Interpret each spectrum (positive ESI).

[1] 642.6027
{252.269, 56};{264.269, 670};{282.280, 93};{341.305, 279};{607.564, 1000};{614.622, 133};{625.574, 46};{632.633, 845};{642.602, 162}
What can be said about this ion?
Composition C39H80NO5+; not identified further. Likely class: Glycerolipids. Confidence 1.00. RT = 536 s.
Fragment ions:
- 252.269 C17H34N+
- 264.269 C18H34N+
- 282.280 C18H36NO+
- 341.305 C21H41O3+
- 607.564 C39H75O4+ loss of H2O + NH3
- 625.574 C39H77O5+ loss of NH3
- 642.602 C39H80NO5+ (precursor)

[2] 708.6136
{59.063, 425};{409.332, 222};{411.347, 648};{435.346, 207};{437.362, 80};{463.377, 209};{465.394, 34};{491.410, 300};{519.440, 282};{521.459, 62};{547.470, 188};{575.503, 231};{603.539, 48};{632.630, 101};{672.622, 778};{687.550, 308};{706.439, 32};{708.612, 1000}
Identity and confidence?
[M+NH4]+ of TG 40:2, C43H78O6 (rule-based lipid annotation). RT = 536 s.
Fragment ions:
- 409.332 C25H45O4+
- 411.347 C25H47O4+
- 435.346 C27H47O4+
- 437.362 C27H49O4+
- 463.377 C29H51O4+
- 465.394 C29H53O4+
- 491.410 C31H55O4+
- 519.440 C33H59O4+ loss of C10H23NO2
- 521.459 C33H61O4+ loss of C10H21NO2
- 547.470 C35H63O4+ loss of C8H19NO2
- 575.503 C37H67O4+ loss of C6H15NO2
- 708.612 C43H82NO6+ (precursor)

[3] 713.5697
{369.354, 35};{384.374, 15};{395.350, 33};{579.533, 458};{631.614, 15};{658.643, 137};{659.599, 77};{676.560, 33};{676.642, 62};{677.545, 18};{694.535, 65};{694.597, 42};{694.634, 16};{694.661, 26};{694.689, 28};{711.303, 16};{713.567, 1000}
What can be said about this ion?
Best ion formula, uncertain: C43H78NaO6+. RT = 538 s.
Fragment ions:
- 369.354 C27H45+
- 713.567 C43H78NaO6+ (precursor)

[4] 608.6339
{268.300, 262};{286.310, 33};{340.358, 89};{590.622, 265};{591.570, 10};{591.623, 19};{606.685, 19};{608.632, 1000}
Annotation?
Likely formula C40H81NO2 ([M+H]+, ion C40H82NO2+). Likely class: Fatty Acyls. Confidence 0.99. RT = 540 s.
Fragment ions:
- 268.300 C18H38N+
- 286.310 C18H40NO+
- 340.358 C22H46NO+
- 590.622 C40H80NO+ loss of H2O
- 608.632 C40H82NO2+ (precursor)
Chance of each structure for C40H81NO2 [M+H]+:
- N-[(2S,3R)-3-hydroxyoctadecan-2-yl]docosanamide, CCCCCCCCCCCCCCCCCCCCCC(=O)NC(C)C(O)CCCCCCCCCCCCCCC: 30%
- CCCCCCCCCCCCCCCCCCCCCC(=O)NC(CO)CCCCCCCCCCCCCCCC (in silico): 5%
- other: 65%

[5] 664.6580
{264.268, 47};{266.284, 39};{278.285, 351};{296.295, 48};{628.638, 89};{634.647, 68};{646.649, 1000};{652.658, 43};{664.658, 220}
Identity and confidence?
Likely formula C43H85NO3 ([M+H]+, ion C43H86NO3+). Likely class: Sphingolipids. Confidence 0.99. RT = 545 s.
Fragment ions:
- 264.268 C18H34N+
- 278.285 C19H36N+
- 296.295 C19H38NO+
- 628.638 C43H82NO+ loss of 2 H2O
- 634.647 C42H84NO2+ loss of CH2O
- 646.649 C43H84NO2+ loss of H2O
- 664.658 C43H86NO3+ (precursor)

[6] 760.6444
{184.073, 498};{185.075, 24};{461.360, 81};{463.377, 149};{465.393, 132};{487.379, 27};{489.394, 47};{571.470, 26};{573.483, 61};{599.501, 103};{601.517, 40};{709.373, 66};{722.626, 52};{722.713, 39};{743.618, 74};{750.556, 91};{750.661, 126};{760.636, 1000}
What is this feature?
[M+NH4]+ of TG 44:4, C47H82O6 (rule-based lipid annotation). RT = 549 s.
Fragment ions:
- 461.360 C29H49O4+
- 463.377 C29H51O4+
- 465.393 C29H53O4+
- 487.379 C31H51O4+
- 489.394 C31H53O4+
- 571.470 C37H63O4+ loss of C10H23NO2
- 599.501 C39H67O4+ loss of C8H19NO2
- 601.517 C39H69O4+ loss of C8H17NO2
- 722.626 C44H84NO6+ loss of C3H2
- 743.618 C47H83O6+ loss of NH3

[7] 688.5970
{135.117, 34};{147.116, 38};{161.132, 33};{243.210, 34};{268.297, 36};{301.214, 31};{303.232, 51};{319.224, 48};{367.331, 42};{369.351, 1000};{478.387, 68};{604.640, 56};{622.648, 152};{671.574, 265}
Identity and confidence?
[M+NH4]+ of CE 20:5, C47H74O2. Confidence 0.93. RT = 554 s.
Fragment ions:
- 303.232 C20H31O2+
- 369.351 C27H45+
- 671.574 C47H75O2+ loss of NH3

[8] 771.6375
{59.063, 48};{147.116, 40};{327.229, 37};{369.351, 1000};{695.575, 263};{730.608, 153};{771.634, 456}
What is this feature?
Composition C51H83N2O3+; not identified further. This ion alone may not settle the call. Confidence 0.93. RT = 554 s.
Fragment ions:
- 369.351 C27H45+
- 695.575 C49H75O2+ loss of C2H8N2O
- 771.634 C51H83N2O3+ (precursor)

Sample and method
Run type: pooled QC
Dataset: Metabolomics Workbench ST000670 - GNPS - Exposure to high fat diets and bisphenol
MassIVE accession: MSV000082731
